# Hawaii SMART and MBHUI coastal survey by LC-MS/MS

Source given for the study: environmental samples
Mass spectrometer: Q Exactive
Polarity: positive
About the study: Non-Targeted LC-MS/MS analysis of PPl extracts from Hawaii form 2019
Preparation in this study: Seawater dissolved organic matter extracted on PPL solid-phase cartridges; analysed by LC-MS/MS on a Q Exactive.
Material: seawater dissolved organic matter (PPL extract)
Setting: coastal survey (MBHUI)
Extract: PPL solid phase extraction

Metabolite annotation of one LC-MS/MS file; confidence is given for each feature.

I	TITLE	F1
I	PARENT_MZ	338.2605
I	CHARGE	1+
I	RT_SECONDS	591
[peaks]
Ion at 338.2602, int. 999 [C21H37ClN+ precursor]; Ion at 91.0547, int. 747 [C7H7+]; Ion at 302.2848, int. 519 [C21H36N+ loss of HCl]
Ion at 210.2216, int. 247 [C14H28N+ loss of C7H9Cl]; Ion at 246.1983, int. 177 [C14H29ClN+ loss of C7H8]; Ion at 212.2372, int. 75 [C14H30N+ loss of C7H7Cl]
Ion at 89.0602, int. 22; Ion at 156.1747, int. 21; Ion at 155.1431, int. 17
Ion at 198.1851, int. 16
Annotation: Ion formula C21H37ClN+; adduct and structure open. Estimated probability 1.00.

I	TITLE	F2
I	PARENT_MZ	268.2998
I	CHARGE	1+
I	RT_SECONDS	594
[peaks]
Ion at 268.2998, int. 999 [C18H38N+ precursor]; Ion at 156.1747, int. 634 [C10H22N+ loss of C8H16]; Ion at 84.0813, int. 136 [C5H10N+ loss of C13H28]
Ion at 154.1591, int. 31 [C10H20N+ loss of C8H18]; Ion at 155.1669, int. 27; Ion at 182.1903, int. 16
Annotation: Ion formula C18H38N+; adduct and structure open. Estimated probability 1.00.

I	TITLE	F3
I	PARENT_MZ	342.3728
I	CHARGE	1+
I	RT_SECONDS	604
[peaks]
Ion at 342.3729, int. 999 [C22H48NO+ precursor]; Ion at 186.2217, int. 153 [C12H28N+ loss of C10H20O]; Ion at 83.0861, int. 55 [C6H11+]
Ion at 130.0864, int. 35; Ion at 97.1017, int. 29 [C7H13+]; Ion at 84.0813, int. 14 [C5H10N+]
Ion at 184.2057, int. 7 [C12H26N+ loss of C10H22O]; Ion at 156.1466, int. 6
Annotation: Ion formula C22H48NO+; adduct and structure open. Estimated probability 1.00.

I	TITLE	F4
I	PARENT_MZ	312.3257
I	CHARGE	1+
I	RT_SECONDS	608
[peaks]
Ion at 312.3258, int. 999 [C20H42NO+ precursor]; Ion at 200.2009, int. 124 [C12H26NO+ loss of C8H16]; Ion at 172.1696, int. 123 [C10H22NO+ loss of C10H20]
Ion at 127.1119, int. 40 [C8H15O+ loss of C12H27N]; Ion at 155.1431, int. 38 [C10H19O+ loss of C10H23N]; Ion at 109.1016, int. 22 [C8H13+]
Ion at 81.0704, int. 20 [C6H9+]; Ion at 95.0861, int. 19 [C7H11+]; Ion at 149.0963, int. 14
Ion at 131.0858, int. 13; Ion at 186.2214, int. 13 [C12H28N+ loss of C8H14O]; Ion at 107.0858, int. 13 [C8H11+]
Ion at 98.9847, int. 12; Ion at 121.1012, int. 10 [C9H13+ loss of C11H29NO]; Ion at 294.2494, int. 10
Ion at 158.1899, int. 8 [C10H24N+ loss of C10H18O]; Ion at 167.1062, int. 8; Ion at 83.0863, int. 8 [C6H11+]
Annotation: Ion formula C20H42NO+; adduct and structure open. Estimated probability 1.00.

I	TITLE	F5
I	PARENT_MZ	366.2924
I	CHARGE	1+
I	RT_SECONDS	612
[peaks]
Ion at 330.3168, int. 999 [C23H40N+ loss of HCl]; Ion at 91.0548, int. 697 [C7H7+]; Ion at 238.2530, int. 382 [C16H32N+ loss of C7H9Cl]
Ion at 274.2297, int. 71 [C16H33ClN+ loss of C7H8]; Ion at 103.0393, int. 33; Ion at 136.1121, int. 31
Ion at 163.0969, int. 30; Ion at 81.0704, int. 28; Ion at 87.0446, int. 26
Ion at 119.0858, int. 26; Ion at 95.0861, int. 23; Ion at 109.1015, int. 22
Ion at 83.0862, int. 22; Ion at 89.0602, int. 21; Ion at 294.3158, int. 21
Ion at 240.2686, int. 20
Annotation: Likely formula C23H40ClN ([M+H]+, ion C23H41ClN+). Class: Benzene and substituted derivatives. Estimated probability 0.94.

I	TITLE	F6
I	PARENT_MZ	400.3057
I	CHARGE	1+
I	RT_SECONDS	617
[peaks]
Ion at 271.1539, int. 999 [C14H23O5+ loss of C8H19N]; Ion at 199.0730, int. 866; Ion at 121.0650, int. 596 [C8H9O+]
Ion at 200.0764, int. 435; Ion at 89.0602, int. 422; Ion at 165.0911, int. 416 [C10H13O2+]
Ion at 229.1798, int. 325 [C13H25O3+ loss of C9H17NO2]; Ion at 300.1649, int. 307; Ion at 98.9846, int. 257
Ion at 143.0104, int. 230; Ion at 133.0861, int. 217; Ion at 101.0965, int. 214 [C6H13O+]
Ion at 83.0861, int. 202 [C6H11+]; Ion at 299.1616, int. 152; Ion at 297.2978, int. 127
Ion at 382.3489, int. 113; Ion at 91.0547, int. 110 [C7H7+]; Ion at 102.0998, int. 110
Annotation: Likely formula C22H38O5 ([M+NH4]+, ion C22H42NO5+). Estimated probability 0.97.
Chance of each structure for C22H38O5 [M+NH4]+: Triton X-45(n=4), CC(C)(C)CC(C)(C)c1ccc(OCCOCCOCCOCCO)cc1: 0.44; something else: 0.56

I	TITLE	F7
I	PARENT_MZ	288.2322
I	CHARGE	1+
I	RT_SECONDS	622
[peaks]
Ion at 288.2322, int. 999 [C19H30NO+ precursor]; Ion at 117.0701, int. 551 [C9H9+ loss of C10H21NO]; Ion at 131.0856, int. 210 [C10H11+ loss of C9H19NO]
Ion at 173.1325, int. 199 [C13H17+ loss of C6H13NO]; Ion at 88.1126, int. 70 [C5H14N+]; Ion at 91.0546, int. 56 [C7H7+ loss of C12H23NO]
Ion at 175.1481, int. 49 [C13H19+ loss of C6H11NO]; Ion at 129.0183, int. 41; Ion at 109.1014, int. 24 [C8H13+ loss of C11H17NO]
Ion at 119.0858, int. 21; Ion at 130.0216, int. 21; Ion at 184.1696, int. 20
Ion at 133.1012, int. 20; Ion at 105.0702, int. 17; Ion at 218.1534, int. 14
Annotation: Ion formula C19H30NO+; adduct and structure open. Estimated probability 1.00.

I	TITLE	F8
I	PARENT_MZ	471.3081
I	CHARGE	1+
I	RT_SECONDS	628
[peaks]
Ion at 131.1068, int. 999 [C7H15O2+]; Ion at 229.0836, int. 686 [C7H18O6P+]; Ion at 139.0155, int. 139 [C3H8O4P+]
Ion at 98.9845, int. 88 [H4O4P+]; Ion at 81.0704, int. 37; Ion at 197.0562, int. 33
Ion at 95.0860, int. 28; Ion at 121.1012, int. 24; Ion at 107.0857, int. 23
Ion at 131.0858, int. 22; Ion at 109.1016, int. 22; Ion at 471.3151, int. 22 [C22H48O8P+ precursor]
Ion at 157.0264, int. 21
Annotation: Ion formula C22H48O8P+; adduct and structure open. Estimated probability 0.98.

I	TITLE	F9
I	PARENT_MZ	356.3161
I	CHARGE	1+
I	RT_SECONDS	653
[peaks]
Ion at 228.1959, int. 999 [C13H26NO2+ loss of C8H16O]; Ion at 175.1483, int. 831 [C13H19+ loss of C8H23NO3]; Ion at 95.0861, int. 698 [C7H11+]
Ion at 109.1016, int. 611 [C8H13+]; Ion at 212.2010, int. 550 [C13H26NO+ loss of C8H16O2]; Ion at 193.1590, int. 496 [C13H21O+ loss of C8H21NO2]
Ion at 127.1120, int. 475 [C8H15O+]; Ion at 81.0705, int. 337 [C6H9+]; Ion at 83.0861, int. 302 [C6H11+]
Ion at 97.1017, int. 280 [C7H13+]; Ion at 211.1693, int. 256 [C13H23O2+ loss of C8H19NO]; Ion at 321.2786, int. 225 [C21H37O2+ loss of H2O + NH3]
Ion at 133.1013, int. 203 [C10H13+]; Ion at 177.1639, int. 198 [C13H21+ loss of C8H21NO3]; Ion at 119.0858, int. 167 [C9H11+]
Ion at 121.1015, int. 154 [C9H13+]; Ion at 135.1169, int. 145 [C10H15+]; Ion at 195.1747, int. 137 [C13H23O+ loss of C8H19NO2]
Annotation: Ion formula C21H42NO3+; adduct and structure open. Estimated probability 0.94.

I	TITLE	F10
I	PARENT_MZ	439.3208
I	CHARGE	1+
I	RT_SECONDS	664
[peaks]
Ion at 353.2473, int. 999 [C24H33O2+ loss of C5H10O]; Ion at 439.3205, int. 499 [C29H43O3+ precursor]; Ion at 297.1847, int. 223
Ion at 195.1379, int. 76 [C12H19O2+]; Ion at 109.1015, int. 66 [C8H13+]; Ion at 327.1953, int. 62 [C21H27O3+ loss of C8H16]
Ion at 326.1873, int. 44; Ion at 149.1325, int. 38; Ion at 167.1430, int. 35
Ion at 139.0754, int. 34; Ion at 243.1378, int. 34; Ion at 95.0860, int. 33
Ion at 213.1273, int. 33; Ion at 151.1481, int. 30; Ion at 125.0963, int. 30
Ion at 257.1899, int. 23; Ion at 111.0808, int. 23; Ion at 383.2571, int. 22
Annotation: Ion formula C29H43O3+; adduct and structure open. Estimated probability 0.97.

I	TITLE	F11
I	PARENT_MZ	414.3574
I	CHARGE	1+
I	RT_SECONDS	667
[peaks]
Ion at 210.1852, int. 999 [C13H24NO+]; Ion at 228.1958, int. 454 [C13H26NO2+ loss of C11H22O2]; Ion at 175.1482, int. 343 [C13H19+]
Ion at 95.0860, int. 318 [C7H11+]; Ion at 109.1015, int. 193 [C8H13+]; Ion at 193.1587, int. 177 [C13H21O+]
Ion at 81.0705, int. 145 [C6H9+]; Ion at 75.0447, int. 130 [C3H7O2+]; Ion at 97.1016, int. 108 [C7H13+]
Ion at 212.2007, int. 108 [C13H26NO+]; Ion at 83.0862, int. 104 [C6H11+]; Ion at 133.1012, int. 102 [C10H13+]
Ion at 211.1686, int. 91; Ion at 119.0855, int. 80 [C9H11+]; Ion at 107.0859, int. 71 [C8H11+]
Ion at 93.0703, int. 60 [C7H9+]; Ion at 147.1169, int. 60 [C11H15+]; Ion at 177.1631, int. 55
Annotation: Best ion formula, uncertain: C24H48NO4+. Estimated probability 0.85.

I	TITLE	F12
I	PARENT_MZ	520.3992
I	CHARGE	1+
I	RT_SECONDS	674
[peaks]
Ion at 250.1777, int. 999; Ion at 520.3991, int. 844 [C31H54NO5+ precursor]; Ion at 275.2009, int. 442 [C18H27O2+]
Ion at 228.1963, int. 425 [C13H26NO2+]; Ion at 95.0861, int. 288 [C7H11+]; Ion at 175.1480, int. 285 [C13H19+]
Ion at 210.1850, int. 246 [C13H24NO+]; Ion at 109.1014, int. 245 [C8H13+]; Ion at 81.0705, int. 235 [C6H9+]
Ion at 193.1593, int. 201 [C13H21O+]; Ion at 133.1016, int. 200 [C10H13+]; Ion at 293.2090, int. 176
Ion at 107.0861, int. 161 [C8H11+]; Ion at 119.0858, int. 158 [C9H11+]; Ion at 93.0703, int. 154 [C7H9+]
Ion at 110.0968, int. 132 [C7H12N+]; Ion at 105.0703, int. 129 [C8H9+]; Ion at 147.1170, int. 120 [C11H15+]
Annotation: Best ion formula, uncertain: C31H54NO5+. Estimated probability 0.61.

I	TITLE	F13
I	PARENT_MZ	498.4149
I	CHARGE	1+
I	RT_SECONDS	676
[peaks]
Ion at 228.1960, int. 999 [C13H26NO2+]; Ion at 175.1482, int. 539 [C13H19+]; Ion at 95.0861, int. 507 [C7H11+]
Ion at 193.1590, int. 356 [C13H21O+]; Ion at 109.1015, int. 342 [C8H13+]; Ion at 81.0706, int. 229 [C6H9+]
Ion at 97.1017, int. 211 [C7H13+]; Ion at 133.1013, int. 203 [C10H13+]; Ion at 211.1694, int. 191 [C13H23O2+]
Ion at 83.0861, int. 176 [C6H11+]; Ion at 119.0859, int. 153 [C9H11+]; Ion at 121.1015, int. 121 [C9H13+]
Ion at 111.0810, int. 115 [C7H11O+]; Ion at 111.1169, int. 103 [C8H15+]; Ion at 93.0703, int. 98 [C7H9+]
Ion at 151.1488, int. 95 [C11H19+]; Ion at 147.1170, int. 95 [C11H15+]; Ion at 229.1804, int. 94 [C13H25O3+]
Annotation: Precursor ion composition C29H56NO5+; no structure assigned.

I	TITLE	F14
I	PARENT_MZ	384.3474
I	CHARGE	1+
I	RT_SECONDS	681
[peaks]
Ion at 338.3416, int. 999 [C22H44NO+ loss of CH2O2]; Ion at 95.0860, int. 495 [C7H11+]; Ion at 349.3101, int. 424 [C23H41O2+ loss of H2O + NH3]
Ion at 97.1016, int. 387 [C7H13+]; Ion at 81.0705, int. 377 [C6H9+]; Ion at 321.3153, int. 370 [C22H41O+ loss of CH5NO2]
Ion at 83.0862, int. 369 [C6H11+]; Ion at 135.1171, int. 329 [C10H15+]; Ion at 109.1015, int. 314 [C8H13+]
Ion at 303.3054, int. 306 [C22H39+ loss of CH7NO3]; Ion at 121.1014, int. 242 [C9H13+]; Ion at 228.1957, int. 221 [C13H26NO2+ loss of C10H20O]
Ion at 111.1171, int. 203 [C8H15+]; Ion at 175.1479, int. 184 [C13H19+]; Ion at 97.0652, int. 178 [C6H9O+]
Ion at 123.1172, int. 165 [C9H15+]; Ion at 93.0705, int. 148 [C7H9+]; Ion at 149.1325, int. 135 [C11H17+]
Annotation: Likely formula C23H45NO3 ([M+H]+, ion C23H46NO3+). Estimated probability 0.95.
Chance of each structure for C23H45NO3 [M+H]+: 23-amino-23-oxotricosanoic acid, NC(=O)CCCCCCCCCCCCCCCCCCCCCC(=O)O: 0.14; something else: 0.86

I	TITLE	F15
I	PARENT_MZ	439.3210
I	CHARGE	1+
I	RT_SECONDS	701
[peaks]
Ion at 353.2475, int. 999 [C24H33O2+ loss of C5H10O]; Ion at 439.3204, int. 473 [C29H43O3+ precursor]; Ion at 297.1844, int. 247
Ion at 95.0859, int. 96 [C7H11+]; Ion at 196.1696, int. 93; Ion at 195.1379, int. 88 [C12H19O2+]
Ion at 109.1015, int. 79 [C8H13+]; Ion at 81.0704, int. 65 [C6H9+]; Ion at 327.1955, int. 63 [C21H27O3+ loss of C8H16]
Ion at 149.1329, int. 59 [C11H17+]; Ion at 167.1429, int. 59 [C11H19O+]; Ion at 173.1363, int. 55
Ion at 139.0754, int. 54 [C8H11O2+]; Ion at 154.1226, int. 51; Ion at 172.1335, int. 48
Ion at 93.0703, int. 43 [C7H9+]; Ion at 326.1887, int. 40; Ion at 97.1014, int. 40
Annotation: Ion formula C29H43O3+; adduct and structure open. Estimated probability 0.97.

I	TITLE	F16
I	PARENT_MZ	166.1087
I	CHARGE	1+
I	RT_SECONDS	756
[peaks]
Ion at 125.0824, int. 999 [C5H9N4+ loss of C2H3N]; Ion at 124.0872, int. 707 [C6H10N3+ loss of CH2N2]; Ion at 166.1092, int. 244 [C7H12N5+ precursor]
Ion at 149.0819, int. 200 [C7H9N4+ loss of NH3]; Ion at 107.0611, int. 55 [C6H7N2+ loss of CH5N3]; Ion at 83.0609, int. 43 [C4H7N2+ loss of C3H5N3]
Ion at 123.0919, int. 38; Ion at 123.0744, int. 36; Ion at 148.0870, int. 36
Ion at 149.1069, int. 32; Ion at 109.0764, int. 25; Ion at 111.0922, int. 22
Ion at 138.0663, int. 22
Annotation: Ion formula C7H12N5+; adduct and structure open. Estimated probability 1.00.

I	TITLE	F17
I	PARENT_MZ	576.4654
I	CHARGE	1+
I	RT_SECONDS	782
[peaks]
Ion at 105.0009, int. 999 [C3H5O2S+]; Ion at 345.2098, int. 130; Ion at 85.1019, int. 123 [C6H13+]
Ion at 531.4086, int. 101 [C30H59O5S+ loss of C2H7N]; Ion at 97.1018, int. 97 [C7H13+]; Ion at 111.1171, int. 71 [C8H15+]
Ion at 273.1884, int. 64 [C15H29O2S+]; Ion at 77.0061, int. 54 [C2H5OS+]; Ion at 83.0861, int. 51 [C6H11+]
Ion at 291.1983, int. 46; Ion at 123.0115, int. 40 [C3H7O3S+]; Ion at 107.0164, int. 27
Ion at 405.7994, int. 21
Annotation: Ion formula C32H66NO5S+; adduct and structure open. Class: Carboxylic acids and derivatives. Estimated probability 0.96.

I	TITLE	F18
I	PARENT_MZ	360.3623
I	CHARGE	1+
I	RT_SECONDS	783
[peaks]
Ion at 360.3632, int. 999 [C25H46N+ precursor]; Ion at 91.0548, int. 434 [C7H7+]; Ion at 136.1122, int. 198 [C9H14N+]
Ion at 268.3000, int. 133 [C18H38N+ loss of C7H8]; Ion at 119.0860, int. 124 [C9H11+]; Ion at 240.2691, int. 29 [C16H34N+ loss of C9H12]
Ion at 342.3149, int. 17; Ion at 333.1493, int. 16; Ion at 203.7788, int. 16
Ion at 85.1017, int. 14
Annotation: Ion formula C25H46N+; adduct and structure open. Estimated probability 1.00.
